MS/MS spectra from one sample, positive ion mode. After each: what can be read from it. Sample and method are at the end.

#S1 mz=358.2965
strong (>30%): 99.045 [C5H7O2+] 358.296 [precursor]
medium (5-30%): 59.061 85.029 [C4H5O2+] 116.053
weak (<5%): 57.071 71.050 88.022 91.928 91.933 95.086 103.076 135.118 299.221
Result: The ion is C20H40NO4+. Likely class: Fatty Acyls. Retention 152 s.

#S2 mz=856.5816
strong (>30%): 86.097 [C5H12N+] 184.074
medium (5-30%): 125.000 146.982 [C2H5NaO4P+] 673.517 797.508 [C45H75NaO8P+ (C3H9N lost)] 856.578 [precursor]
weak (<5%): 60.082 71.074 71.087 91.055 95.086 185.077 674.520
Result: The ion is C48H84NNaO8P+. Likely class: Glycerophospholipids. Another ion of the same compound would help confirm this. Retention 765 s.

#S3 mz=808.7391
strong (>30%): 57.071 [C4H9+] 59.061 67.055 [C5H7+] 69.071 [C5H9+] 71.086 [C5H11+] 81.071 [C6H9+] 83.086 [C6H11+] 85.102 [C6H13+] 95.086 [C7H11+] 97.102 [C7H13+] 109.102 [C8H13+] 121.102 [C9H13+] 123.117 [C9H15+] 159.117 [C12H15+] 184.074 335.256 367.337 [C27H43+] 368.341 399.363 [C28H47O+] 405.311 535.472 [C34H63O4+] 537.489 [C34H65O4+]
Result: Formula only (level 4): ion C50H98NO6+; adduct uncertain. Retention 985 s.

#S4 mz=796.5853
strong (>30%): 184.074 [C5H15NO4P+]
medium (5-30%): 86.097 [C5H12N+] 125.000 [C2H6O4P+] 796.596 [precursor]
weak (<5%): 60.082 146.982 185.078
Result: Ion formula probably C45H83NO8P+. Retention 756 s.

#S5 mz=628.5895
strong (>30%): 57.071 [C4H9+] 71.086 [C5H11+] 85.102 [C6H13+] 95.086 [C7H11+] 327.290 [C20H39O3+] 341.306 [C21H41O3+] 593.552 [C38H73O4+ (H2O + NH3 lost)] 594.554
medium (5-30%): 57.034 [C3H5O+] 59.061 67.055 [C5H7+] 69.071 [C5H9+] 73.029 [C3H5O2+] 81.071 [C6H9+] 83.086 [C6H11+] 89.060 91.932 97.102 [C7H13+] 109.102 [C8H13+] 123.117 [C9H15+] 328.293 342.310
Result: The ion is C38H78NO5+. Likely class: Glycerolipids. Retention 882 s.

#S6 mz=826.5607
strong (>30%): 184.074 [C5H15NO4P+]
medium (5-30%): 86.097 [C5H12N+] 91.933 125.000 [C2H6O4P+]
weak (<5%): 60.082 130.159 185.077
Result: The ion is C45H81NO10P+. Likely class: Glycerophospholipids. Retention 749 s.
Ranked candidates for C45H80NO10P [M+H]+: 11% CCCCCCCCCCCCCCCCC(=O)OC(COC(=O)CCCC=CCC1C=CC(=O)C1C=CC(O)CCCCC)COP(=O)([O-])OCC[N+](C)(C)C; 7% CCCCCCCCCCCCCCCCC(=O)OCC(COP(=O)([O-])OCC[N+](C)(C)C)OC(=O)CCCC=CCC1C=CC(=O)C1C=CC(O)CCCCC; 82% not listed

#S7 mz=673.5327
strong (>30%): 184.074 [C5H15NO4P+]
medium (5-30%): 59.061 [C2H7N2+] 73.029 [C3H5O2+] 86.097 [C5H12N+] 89.060 91.932 125.001 [C2H6O4P+]
weak (<5%): 115.933 144.180 435.038 629.379
Result: Likely formula C37H73N2O6P ([M+H]+, ion C37H74N2O6P+). Likely class: Sphingolipids. Retention 521 s.

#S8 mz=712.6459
strong (>30%): 57.071 [C4H9+] 71.086 [C5H11+] 95.086 [C7H11+] 109.102 [C8H13+] 439.380 [C27H51O4+] 495.443 [C31H59O4+]
medium (5-30%): 59.061 67.055 [C5H7+] 69.071 [C5H9+] 81.071 [C6H9+] 83.086 [C6H11+] 85.102 [C6H13+] 97.102 [C7H13+] 123.117 [C9H15+] 183.175 [C12H23O+] 467.412 [C29H55O4+] 468.415 496.443 [C30H58NO4+]
weak (<5%): 55.049 91.930 440.382 523.474
Result: The ion is C43H86NO6+. Likely class: Glycerolipids. Retention 923 s.

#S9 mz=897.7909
strong (>30%): 897.789 [precursor]
medium (5-30%): 67.055 [C5H7+] 69.071 [C5H9+] 71.086 [C5H11+] 81.071 [C6H9+] 95.086 [C7H11+] 109.102 [C8H13+]
weak (<5%): 91.933 126.134 203.780 334.913
Result: Ion formula probably C56H106NaO6+. Retention 1033 s.

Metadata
Organism or sample type: Homo sapiens
Mass spectrometer: Q-Exactive
Preparation in this study: Plasma lipid extraction; untargeted LC-MS lipidomics on Q-Exactive in positive ion mode.
Run details: material: plasma; clinical group: normal control; method: positive mode LC-MS, Q-Exactive
Dataset: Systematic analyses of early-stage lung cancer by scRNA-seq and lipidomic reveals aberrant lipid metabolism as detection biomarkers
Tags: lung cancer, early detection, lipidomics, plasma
